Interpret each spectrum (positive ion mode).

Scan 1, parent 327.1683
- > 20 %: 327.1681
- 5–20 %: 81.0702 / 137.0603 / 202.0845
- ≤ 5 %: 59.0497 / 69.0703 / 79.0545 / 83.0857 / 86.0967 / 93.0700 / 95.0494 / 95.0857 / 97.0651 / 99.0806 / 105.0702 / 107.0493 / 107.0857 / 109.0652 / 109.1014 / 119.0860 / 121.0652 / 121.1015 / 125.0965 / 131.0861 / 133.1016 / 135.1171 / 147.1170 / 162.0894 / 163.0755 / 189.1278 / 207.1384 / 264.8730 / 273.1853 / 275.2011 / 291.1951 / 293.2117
Ion formula C17H24N2NaO3+; adduct and structure open. This ion alone may not settle the call. Confidence 0.96. It comes off at 3.1 min.
Peaks: 59.0497 = C3H7O+; 69.0703 = C5H9+; 79.0545 = C6H7+; 81.0702 = C6H9+; 83.0857 = C6H11+; 86.0967 = C5H12N+; 93.0700 = C7H9+; 95.0494 = C6H7O+; 95.0857 = C7H11+; 97.0651 = C6H9O+; 99.0806 = C6H11O+; 105.0702 = C8H9+; 107.0493 = C7H7O+; 107.0857 = C8H11+; 109.0652 = C7H9O+; 109.1014 = C8H13+; 119.0860 = C9H11+; 121.0652 = C8H9O+; 121.1015 = C9H13+; 125.0965 = C8H13O+; 131.0861 = C10H11+ (loss of C7H13N2NaO3); 133.1016 = C10H13+ (loss of C7H11N2NaO3); 135.1171 = C10H15+ (loss of C7H9N2NaO3); 137.0603 = C8H9O2+ (loss of C9H15N2NaO); 147.1170 = C11H15+ (loss of C6H9N2NaO3); 162.0894 = C8H13NNaO+ (loss of C9H11NO2); 163.0755 = C10H11O2+ (loss of C7H13N2NaO); 189.1278 = C13H17O+ (loss of C4H7N2NaO2); 202.0845 = C10H13NNaO2+ (loss of C7H11NO); 207.1384 = C13H19O2+ (loss of C4H5N2NaO); 327.1681 = C17H24N2NaO3+ precursor

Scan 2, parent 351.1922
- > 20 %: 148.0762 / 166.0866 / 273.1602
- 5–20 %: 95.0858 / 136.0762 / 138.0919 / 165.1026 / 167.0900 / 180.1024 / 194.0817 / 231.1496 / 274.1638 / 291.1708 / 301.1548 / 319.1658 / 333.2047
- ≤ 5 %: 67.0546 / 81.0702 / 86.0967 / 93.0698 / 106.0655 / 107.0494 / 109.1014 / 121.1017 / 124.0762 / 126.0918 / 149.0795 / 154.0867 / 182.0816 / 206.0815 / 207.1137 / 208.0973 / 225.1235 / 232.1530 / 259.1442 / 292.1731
Best ion formula, uncertain: C18H27N2O5+. Confidence 0.64. It comes off at 3.2 min.
Peaks: 86.0967 = C5H12N+; 95.0858 = C7H11+; 124.0762 = C7H10NO+; 126.0918 = C7H12NO+; 136.0762 = C8H10NO+; 138.0919 = C8H12NO+; 148.0762 = C9H10NO+; 165.1026 = C9H13N2O+ (loss of C9H14O4); 166.0866 = C9H12NO2+ (loss of C9H15NO3); 180.1024 = C10H14NO2+ (loss of C8H13NO3); 194.0817 = C10H12NO3+ (loss of C8H15NO2); 208.0973 = C11H14NO3+ (loss of C7H13NO2); 231.1496 = C14H19N2O+ (loss of C4H8O4); 273.1602 = C16H21N2O2+ (loss of C2H6O3); 291.1708 = C16H23N2O3+ (loss of C2H4O2); 301.1548 = C17H21N2O3+ (loss of CH6O2); 319.1658 = C17H23N2O4+ (loss of CH4O)

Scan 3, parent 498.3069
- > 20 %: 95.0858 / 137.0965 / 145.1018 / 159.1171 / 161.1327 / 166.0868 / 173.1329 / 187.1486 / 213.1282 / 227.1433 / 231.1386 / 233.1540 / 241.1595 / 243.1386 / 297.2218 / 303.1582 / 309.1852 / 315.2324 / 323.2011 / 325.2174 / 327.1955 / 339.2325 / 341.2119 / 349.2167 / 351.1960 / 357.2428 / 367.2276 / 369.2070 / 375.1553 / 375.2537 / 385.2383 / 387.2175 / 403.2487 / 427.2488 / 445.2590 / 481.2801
Ion formula C26H44NO8+; adduct and structure open. Confidence 0.93. It comes off at 3.5 min.
Peaks: 95.0858 = C7H11+; 137.0965 = C9H13O+; 145.1018 = C11H13+; 159.1171 = C12H15+; 161.1327 = C12H17+; 166.0868 = C9H12NO2+; 173.1329 = C13H17+; 187.1486 = C14H19+; 213.1282 = C15H17O+; 227.1433 = C16H19O+; 231.1386 = C15H19O2+; 233.1540 = C15H21O2+; 241.1595 = C17H21O+; 243.1386 = C16H19O2+; 315.2324 = C21H31O2+ (loss of C5H13NO6); 339.2325 = C23H31O2+ (loss of C3H13NO6); 349.2167 = C24H29O2+ (loss of C2H15NO6); 351.1960 = C23H27O3+ (loss of C3H17NO5); 357.2428 = C23H33O3+ (loss of C3H11NO5); 367.2276 = C24H31O3+ (loss of C2H13NO5); 369.2070 = C23H29O4+ (loss of C3H15NO4); 375.2537 = C23H35O4+ (loss of C3H9NO4); 385.2383 = C24H33O4+ (loss of C2H11NO4); 387.2175 = C23H31O5+ (loss of C3H13NO3); 403.2487 = C24H35O5+ (loss of C2H9NO3); 427.2488 = C26H35O5+ (loss of H9NO3); 445.2590 = C26H37O6+ (loss of 2 H2O + NH3); 481.2801 = C26H41O8+ (loss of NH3)

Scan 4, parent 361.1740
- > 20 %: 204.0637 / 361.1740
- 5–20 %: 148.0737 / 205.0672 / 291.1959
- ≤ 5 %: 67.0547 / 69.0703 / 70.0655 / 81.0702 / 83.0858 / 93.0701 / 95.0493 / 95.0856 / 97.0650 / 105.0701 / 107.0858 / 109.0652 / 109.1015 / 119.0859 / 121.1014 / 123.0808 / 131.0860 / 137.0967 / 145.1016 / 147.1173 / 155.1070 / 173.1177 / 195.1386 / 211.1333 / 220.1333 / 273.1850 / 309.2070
Ion formula C17H26N2NaO5+; adduct and structure open. This ion alone may not settle the call. Confidence 0.94. It comes off at 3.1 min.
Peaks: 81.0702 = C6H9+; 137.0967 = C9H13O+; 148.0737 = C7H11NNaO+; 155.1070 = C9H15O2+; 204.0637 = C9H11NNaO3+ (loss of C8H15NO2); 220.1333 = C13H18NO2+ (loss of C4H8NNaO3); 361.1740 = C17H26N2NaO5+ precursor

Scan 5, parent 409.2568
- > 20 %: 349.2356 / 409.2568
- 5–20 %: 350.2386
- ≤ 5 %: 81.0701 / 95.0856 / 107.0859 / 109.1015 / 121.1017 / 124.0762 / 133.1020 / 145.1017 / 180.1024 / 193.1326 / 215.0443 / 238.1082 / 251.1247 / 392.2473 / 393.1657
Likely formula C21H38O6 ([M+Na]+, ion C21H38NaO6+). Likely class: Fatty Acyls. Confidence 0.96. It comes off at 3.5 min.
Structure candidates for C21H38O6 [M+Na]+, most likely first: 0.10 CCCCCC1OC(C(CCCCCCCC(=O)OC)OC(C)=O)CC1O; 0.06 8-acetyloxy-2,2,14,14-tetramethylpentadecanedioic acid, CC(=O)OC(CCCCCC(C)(C)C(=O)O)CCCCCC(C)(C)C(=O)O; 0.84 not listed
Peaks: 349.2356 = C19H34NaO4+ (loss of C2H4O2); 409.2568 = C21H38NaO6+ precursor

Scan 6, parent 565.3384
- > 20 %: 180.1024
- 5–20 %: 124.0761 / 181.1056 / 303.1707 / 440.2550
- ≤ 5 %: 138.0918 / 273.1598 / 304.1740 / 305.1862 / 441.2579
No annotation. It comes off at 4.0 min.

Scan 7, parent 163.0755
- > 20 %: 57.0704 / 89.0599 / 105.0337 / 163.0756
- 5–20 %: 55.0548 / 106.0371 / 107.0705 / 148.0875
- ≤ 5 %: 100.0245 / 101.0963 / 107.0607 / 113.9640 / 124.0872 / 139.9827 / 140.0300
Ion formula C10H11O2+; adduct and structure open. Possibly formed in the source. Confidence 1.00. It comes off at 3.8 min.
Peaks: 55.0548 = C4H7+ (loss of C6H4O2); 105.0337 = C7H5O+ (loss of C3H6O); 163.0756 = C10H11O2+ precursor

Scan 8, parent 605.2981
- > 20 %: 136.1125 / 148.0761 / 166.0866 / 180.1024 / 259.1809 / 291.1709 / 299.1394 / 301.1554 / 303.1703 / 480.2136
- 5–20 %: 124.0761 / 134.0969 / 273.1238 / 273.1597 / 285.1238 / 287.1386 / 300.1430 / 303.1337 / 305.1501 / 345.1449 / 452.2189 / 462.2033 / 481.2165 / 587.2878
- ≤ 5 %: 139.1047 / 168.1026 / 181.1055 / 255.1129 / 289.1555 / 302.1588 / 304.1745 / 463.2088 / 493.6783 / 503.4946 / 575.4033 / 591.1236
Likely formula C33H40N4O7 ([M+H]+, ion C33H41N4O7+). Likely class: Tetrapyrroles and derivatives. Confidence 0.91. It comes off at 3.9 min.
Peaks: 124.0761 = C7H10NO+; 134.0969 = C9H12N+; 136.1125 = C9H14N+; 148.0761 = C9H10NO+; 166.0866 = C9H12NO2+; 168.1026 = C9H14NO2+; 180.1024 = C10H14NO2+; 259.1809 = C16H23N2O+; 273.1238 = C15H17N2O3+; 273.1597 = C16H21N2O2+; 285.1238 = C16H17N2O3+; 291.1709 = C16H23N2O3+; 299.1394 = C17H19N2O3+; 301.1554 = C17H21N2O3+; 303.1337 = C16H19N2O4+; 303.1703 = C17H23N2O3+; 305.1501 = C16H21N2O4+; 345.1449 = C18H21N2O5+; 452.2189 = C25H30N3O5+ (loss of C8H11NO2); 462.2033 = C26H28N3O5+ (loss of C7H13NO2); 480.2136 = C26H30N3O6+ (loss of C7H11NO); 587.2878 = C33H39N4O6+ (loss of H2O)

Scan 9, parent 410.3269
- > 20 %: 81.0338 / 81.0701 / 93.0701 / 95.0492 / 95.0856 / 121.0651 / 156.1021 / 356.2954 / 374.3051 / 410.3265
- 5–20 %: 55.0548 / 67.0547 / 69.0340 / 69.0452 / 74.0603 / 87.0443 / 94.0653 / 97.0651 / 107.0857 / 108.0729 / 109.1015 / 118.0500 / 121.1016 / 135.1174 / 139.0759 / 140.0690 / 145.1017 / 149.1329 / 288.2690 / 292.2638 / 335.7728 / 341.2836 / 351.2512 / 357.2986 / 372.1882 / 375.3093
Best ion formula, uncertain: C24H44NO4+. Confidence 0.70. It comes off at 4.4 min.
Peaks: 55.0548 = C4H7+; 67.0547 = C5H7+; 69.0340 = C4H5O+; 74.0603 = C3H8NO+; 81.0338 = C5H5O+; 81.0701 = C6H9+; 87.0443 = C4H7O2+; 93.0701 = C7H9+; 94.0653 = C6H8N+; 95.0492 = C6H7O+; 95.0856 = C7H11+; 97.0651 = C6H9O+; 107.0857 = C8H11+; 109.1015 = C8H13+; 118.0500 = C4H8NO3+; 121.0651 = C8H9O+; 121.1016 = C9H13+; 135.1174 = C10H15+; 139.0759 = C8H11O2+; 145.1017 = C11H13+; 149.1329 = C11H17+; 156.1021 = C8H14NO2+; 288.2690 = C20H34N+ (loss of C4H10O4); 292.2638 = C19H34NO+ (loss of C5H10O3); 356.2954 = C24H38NO+ (loss of 3 H2O); 374.3051 = C24H40NO2+ (loss of 2 H2O); 410.3265 = C24H44NO4+ precursor

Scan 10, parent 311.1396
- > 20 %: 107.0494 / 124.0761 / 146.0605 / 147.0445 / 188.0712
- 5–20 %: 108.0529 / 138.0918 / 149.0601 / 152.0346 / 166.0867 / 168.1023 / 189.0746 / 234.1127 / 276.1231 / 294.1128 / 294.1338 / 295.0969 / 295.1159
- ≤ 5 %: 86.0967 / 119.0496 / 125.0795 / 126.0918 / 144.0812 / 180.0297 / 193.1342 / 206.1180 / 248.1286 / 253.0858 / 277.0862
Likely formula C18H18N2O3 ([M+H]+, ion C18H19N2O3+). Confidence 0.89. It comes off at 3.0 min.
Structure candidates for C18H18N2O3 [M+H]+, most likely first: 0.10 O=C(O)C(Cc1c[nH]c2ccccc12)NCc1ccc(O)cc1; 0.03 O=C(O)C(Cc1c[nH]c2ccccc12)NCc1ccccc1O; 0.87 not listed
Peaks: 107.0494 = C7H7O+; 124.0761 = C7H10NO+ (loss of C11H9NO2); 138.0918 = C8H12NO+ (loss of C10H7NO2); 146.0605 = C9H8NO+ (loss of C9H11NO2); 147.0445 = C9H7O2+ (loss of C9H12N2O); 149.0601 = C9H9O2+ (loss of C9H10N2O); 152.0346 = C7H6NO3+ (loss of C11H13N); 166.0867 = C9H12NO2+ (loss of C9H7NO); 168.1023 = C9H14NO2+ (loss of C9H5NO); 188.0712 = C11H10NO2+ (loss of C7H9NO); 234.1127 = C13H16NO3+ (loss of C5H3N); 294.1128 = C18H16NO3+ (loss of NH3)

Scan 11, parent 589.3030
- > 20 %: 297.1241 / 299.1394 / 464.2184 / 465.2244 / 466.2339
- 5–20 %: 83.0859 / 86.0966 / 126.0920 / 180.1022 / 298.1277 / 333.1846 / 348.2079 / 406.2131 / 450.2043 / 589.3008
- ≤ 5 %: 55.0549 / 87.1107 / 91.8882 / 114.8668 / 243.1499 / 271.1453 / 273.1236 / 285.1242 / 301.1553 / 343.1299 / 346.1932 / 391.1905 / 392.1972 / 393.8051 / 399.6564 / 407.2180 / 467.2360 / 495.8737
Likely formula C33H40N4O6 ([M+H]+, ion C33H41N4O6+). Likely class: Tetrapyrroles and derivatives. Confidence 0.93. It comes off at 3.7 min.
Peaks: 55.0549 = C4H7+; 83.0859 = C6H11+; 86.0966 = C5H12N+; 126.0920 = C7H12NO+; 180.1022 = C10H14NO2+; 271.1453 = C16H19N2O2+; 297.1241 = C17H17N2O3+; 299.1394 = C17H19N2O3+; 301.1553 = C17H21N2O3+; 346.1932 = C22H24N3O+; 348.2079 = C22H26N3O+; 406.2131 = C24H28N3O3+ (loss of C9H13NO3); 450.2043 = C25H28N3O5+ (loss of C8H13NO); 464.2184 = C26H30N3O5+ (loss of C7H11NO); 466.2339 = C26H32N3O5+ (loss of C7H9NO); 589.3008 = C33H41N4O6+ precursor

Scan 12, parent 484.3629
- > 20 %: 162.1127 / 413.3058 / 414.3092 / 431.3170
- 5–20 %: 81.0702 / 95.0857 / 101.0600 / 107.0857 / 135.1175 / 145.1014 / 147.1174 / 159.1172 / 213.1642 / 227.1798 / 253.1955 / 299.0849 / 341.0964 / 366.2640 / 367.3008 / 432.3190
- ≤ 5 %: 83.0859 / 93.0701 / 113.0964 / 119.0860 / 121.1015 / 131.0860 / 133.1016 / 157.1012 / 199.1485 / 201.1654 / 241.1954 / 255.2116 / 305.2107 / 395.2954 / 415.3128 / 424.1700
Ion formula C27H50NO6+; adduct and structure open. Confidence 0.99. It comes off at 4.5 min.
Peaks: 81.0702 = C6H9+; 83.0859 = C6H11+; 95.0857 = C7H11+; 101.0600 = C5H9O2+; 107.0857 = C8H11+; 113.0964 = C7H13O+; 119.0860 = C9H11+; 121.1015 = C9H13+; 133.1016 = C10H13+; 135.1175 = C10H15+; 145.1014 = C11H13+; 147.1174 = C11H15+; 157.1012 = C12H13+; 159.1172 = C12H15+; 162.1127 = C7H16NO3+; 199.1485 = C15H19+; 213.1642 = C16H21+; 227.1798 = C17H23+; 241.1954 = C18H25+; 253.1955 = C19H25+; 255.2116 = C19H27+; 366.2640 = C21H36NO4+ (loss of C6H14O2); 367.3008 = C26H39O+ (loss of CH11NO5); 395.2954 = C27H39O2+ (loss of H11NO4); 413.3058 = C27H41O3+ (loss of H9NO3); 431.3170 = C27H43O4+ (loss of 2 H2O + NH3)

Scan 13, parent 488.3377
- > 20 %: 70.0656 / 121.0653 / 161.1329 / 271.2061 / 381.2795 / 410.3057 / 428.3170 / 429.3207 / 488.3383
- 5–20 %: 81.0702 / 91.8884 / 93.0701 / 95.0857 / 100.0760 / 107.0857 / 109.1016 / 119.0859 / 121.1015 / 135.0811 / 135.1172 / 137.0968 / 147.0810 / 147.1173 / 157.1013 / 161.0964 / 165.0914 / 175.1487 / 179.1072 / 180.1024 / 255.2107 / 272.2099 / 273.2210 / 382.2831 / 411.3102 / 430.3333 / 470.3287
Ion formula C29H46NO5+; adduct and structure open. Likely class: Steroids and steroid derivatives. Confidence 1.00. It comes off at 4.0 min.
Peaks: 70.0656 = C4H8N+; 81.0702 = C6H9+; 93.0701 = C7H9+; 95.0857 = C7H11+; 100.0760 = C5H10NO+; 107.0857 = C8H11+; 109.1016 = C8H13+; 119.0859 = C9H11+; 121.0653 = C8H9O+; 121.1015 = C9H13+; 135.0811 = C9H11O+; 135.1172 = C10H15+; 137.0968 = C9H13O+; 147.0810 = C10H11O+; 147.1173 = C11H15+; 157.1013 = C12H13+; 161.0964 = C11H13O+; 161.1329 = C12H17+; 165.0914 = C10H13O2+; 175.1487 = C13H19+; 179.1072 = C11H15O2+; 180.1024 = C10H14NO2+; 255.2107 = C19H27+; 271.2061 = C19H27O+; 273.2210 = C19H29O+; 381.2795 = C26H37O2+ (loss of C3H9NO3); 410.3057 = C27H40NO2+ (loss of C2H6O3); 411.3102 = C24H43O5+ (loss of C5H3N); 428.3170 = C27H42NO3+ (loss of C2H4O2); 430.3333 = C27H44NO3+ (loss of C2H2O2); 470.3287 = C29H44NO4+ (loss of H2O); 488.3383 = C29H46NO5+ precursor

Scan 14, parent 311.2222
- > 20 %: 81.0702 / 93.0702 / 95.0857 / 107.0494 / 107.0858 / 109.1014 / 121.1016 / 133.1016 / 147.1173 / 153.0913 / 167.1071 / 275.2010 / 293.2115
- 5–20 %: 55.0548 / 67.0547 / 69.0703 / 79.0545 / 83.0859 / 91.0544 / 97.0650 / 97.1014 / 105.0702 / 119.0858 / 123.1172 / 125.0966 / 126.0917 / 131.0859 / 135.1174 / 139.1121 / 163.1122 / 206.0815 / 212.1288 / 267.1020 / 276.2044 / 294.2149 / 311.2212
Ion formula C18H31O4+; adduct and structure open. Likely class: Fatty Acyls. Confidence 1.00. It comes off at 3.8 min.
Peaks: 55.0548 = C4H7+; 67.0547 = C5H7+; 69.0703 = C5H9+; 79.0545 = C6H7+; 81.0702 = C6H9+; 83.0859 = C6H11+; 91.0544 = C7H7+; 93.0702 = C7H9+; 95.0857 = C7H11+; 97.0650 = C6H9O+; 97.1014 = C7H13+; 105.0702 = C8H9+; 107.0494 = C7H7O+; 107.0858 = C8H11+; 109.1014 = C8H13+; 119.0858 = C9H11+ (loss of C9H20O4); 121.1016 = C9H13+ (loss of C9H18O4); 123.1172 = C9H15+ (loss of C9H16O4); 125.0966 = C8H13O+ (loss of C10H18O3); 131.0859 = C10H11+ (loss of C8H20O4); 133.1016 = C10H13+ (loss of C8H18O4); 135.1174 = C10H15+ (loss of C8H16O4); 139.1121 = C9H15O+ (loss of C9H16O3); 147.1173 = C11H15+ (loss of C7H16O4); 153.0913 = C9H13O2+ (loss of C9H18O2); 163.1122 = C11H15O+ (loss of C7H16O3); 167.1071 = C10H15O2+ (loss of C8H16O2); 275.2010 = C18H27O2+ (loss of 2 H2O); 293.2115 = C18H29O3+ (loss of H2O); 311.2212 = C18H31O4+ precursor

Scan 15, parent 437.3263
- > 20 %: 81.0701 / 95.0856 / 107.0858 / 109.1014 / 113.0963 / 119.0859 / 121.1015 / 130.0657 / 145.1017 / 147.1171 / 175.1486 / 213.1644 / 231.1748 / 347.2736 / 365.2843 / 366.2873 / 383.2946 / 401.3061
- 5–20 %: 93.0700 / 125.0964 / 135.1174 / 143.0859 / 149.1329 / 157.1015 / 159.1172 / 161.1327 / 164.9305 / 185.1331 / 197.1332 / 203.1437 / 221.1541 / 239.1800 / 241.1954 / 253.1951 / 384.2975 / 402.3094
Likely formula C26H44O5 ([M+H]+, ion C26H45O5+). Likely class: Steroids and steroid derivatives. Confidence 0.77. It comes off at 3.9 min.
Peaks: 81.0701 = C6H9+; 93.0700 = C7H9+; 95.0856 = C7H11+; 107.0858 = C8H11+; 109.1014 = C8H13+; 113.0963 = C7H13O+; 119.0859 = C9H11+; 121.1015 = C9H13+; 125.0964 = C8H13O+; 135.1174 = C10H15+; 143.0859 = C11H11+; 145.1017 = C11H13+; 147.1171 = C11H15+; 149.1329 = C11H17+; 157.1015 = C12H13+; 159.1172 = C12H15+; 161.1327 = C12H17+; 175.1486 = C13H19+; 185.1331 = C14H17+; 197.1332 = C15H17+; 203.1437 = C14H19O+; 213.1644 = C16H21+; 221.1541 = C14H21O2+; 231.1748 = C16H23O+; 239.1800 = C18H23+ (loss of C8H22O5); 347.2736 = C26H35+ (loss of H10O5); 365.2843 = C26H37O+ (loss of H8O4); 383.2946 = C26H39O2+ (loss of 3 H2O); 401.3061 = C26H41O3+ (loss of 2 H2O)

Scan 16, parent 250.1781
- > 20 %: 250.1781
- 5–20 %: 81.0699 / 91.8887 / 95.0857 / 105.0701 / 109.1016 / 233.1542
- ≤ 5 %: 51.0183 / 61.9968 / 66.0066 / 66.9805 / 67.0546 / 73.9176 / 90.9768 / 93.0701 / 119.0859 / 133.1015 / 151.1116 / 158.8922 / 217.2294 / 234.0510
Ion formula C13H25NNaO2+; adduct and structure open. This ion alone may not settle the call. Confidence 0.97. It comes off at 4.3 min.
Peaks: 67.0546 = C5H7+ (loss of C8H18NNaO2); 81.0699 = C6H9+ (loss of C7H16NNaO2); 93.0701 = C7H9+ (loss of C6H16NNaO2); 95.0857 = C7H11+ (loss of C6H14NNaO2); 105.0701 = C8H9+ (loss of C5H16NNaO2); 109.1016 = C8H13+ (loss of C5H12NNaO2); 119.0859 = C9H11+ (loss of C4H14NNaO2); 133.1015 = C10H13+ (loss of C3H12NNaO2); 151.1116 = C10H15O+ (loss of C3H10NNaO); 250.1781 = C13H25NNaO2+ precursor

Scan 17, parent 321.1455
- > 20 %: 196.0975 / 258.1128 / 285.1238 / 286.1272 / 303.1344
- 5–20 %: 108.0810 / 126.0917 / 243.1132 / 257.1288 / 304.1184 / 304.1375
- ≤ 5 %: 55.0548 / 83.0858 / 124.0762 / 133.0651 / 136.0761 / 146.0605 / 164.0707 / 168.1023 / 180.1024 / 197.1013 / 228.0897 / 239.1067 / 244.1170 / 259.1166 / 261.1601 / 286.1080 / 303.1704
Best ion formula, uncertain: C16H21N2O5+. Confidence 0.81. It comes off at 3.0 min.
Peaks: 108.0810 = C7H10N+; 124.0762 = C7H10NO+ (loss of C9H11NO4); 126.0917 = C7H12NO+ (loss of C9H9NO4); 133.0651 = C9H9O+ (loss of C7H12N2O4); 180.1024 = C10H14NO2+ (loss of C6H7NO3); 196.0975 = C10H14NO3+ (loss of C6H7NO2); 243.1132 = C14H15N2O2+ (loss of C2H6O3); 257.1288 = C15H17N2O2+ (loss of CH2O2 + H2O); 258.1128 = C15H16NO3+ (loss of CH5NO2); 285.1238 = C16H17N2O3+ (loss of 2 H2O); 303.1344 = C16H19N2O4+ (loss of H2O); 304.1184 = C16H18NO5+ (loss of NH3)

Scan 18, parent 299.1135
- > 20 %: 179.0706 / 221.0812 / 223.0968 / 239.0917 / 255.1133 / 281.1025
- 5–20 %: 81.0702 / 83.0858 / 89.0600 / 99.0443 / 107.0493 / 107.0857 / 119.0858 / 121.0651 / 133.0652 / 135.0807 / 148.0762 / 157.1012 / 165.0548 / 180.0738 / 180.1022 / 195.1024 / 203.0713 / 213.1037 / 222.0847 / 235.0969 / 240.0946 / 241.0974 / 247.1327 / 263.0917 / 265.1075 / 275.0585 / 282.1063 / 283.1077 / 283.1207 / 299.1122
Likely formula C14H18O7 ([M+H]+, ion C14H19O7+). Confidence 0.93. It comes off at 3.3 min.
Peaks: 81.0702 = C6H9+; 83.0858 = C6H11+; 89.0600 = C4H9O2+; 99.0443 = C5H7O2+; 107.0493 = C7H7O+ (loss of C7H12O6); 107.0857 = C8H11+ (loss of C6H8O7); 119.0858 = C9H11+ (loss of C5H8O7); 121.0651 = C8H9O+ (loss of C6H10O6); 133.0652 = C9H9O+ (loss of C5H10O6); 135.0807 = C9H11O+ (loss of C5H8O6); 157.1012 = C12H13+ (loss of C2H6O7); 165.0548 = C9H9O3+ (loss of C5H10O4); 179.0706 = C10H11O3+ (loss of C4H8O4); 195.1024 = C11H15O3+ (loss of C3H4O4); 203.0713 = C12H11O3+ (loss of C2H8O4); 221.0812 = C12H13O4+ (loss of C2H6O3); 223.0968 = C12H15O4+ (loss of C2H4O3); 235.0969 = C13H15O4+ (loss of CH2O2 + H2O); 239.0917 = C12H15O5+ (loss of C2H4O2); 263.0917 = C14H15O5+ (loss of 2 H2O); 281.1025 = C14H17O6+ (loss of H2O); 299.1122 = C14H19O7+ precursor

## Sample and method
Sample origin: Homo sapiens
Instrument: Q Exactive
Study design: NIST research-grade test materials of homogenized human fecal material (vegan and omnivore; lyophilized and aqueous) were analysed by untracked LC-MS/MS in positive mode. The design compares material types and sample preparation protocols, with blanks and QC mixes run alongside.
Material form: aqueous
Material: feces
Extract: methanol-water (1:1)
Method: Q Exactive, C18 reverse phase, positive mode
Treatment: omnivore diet
Project: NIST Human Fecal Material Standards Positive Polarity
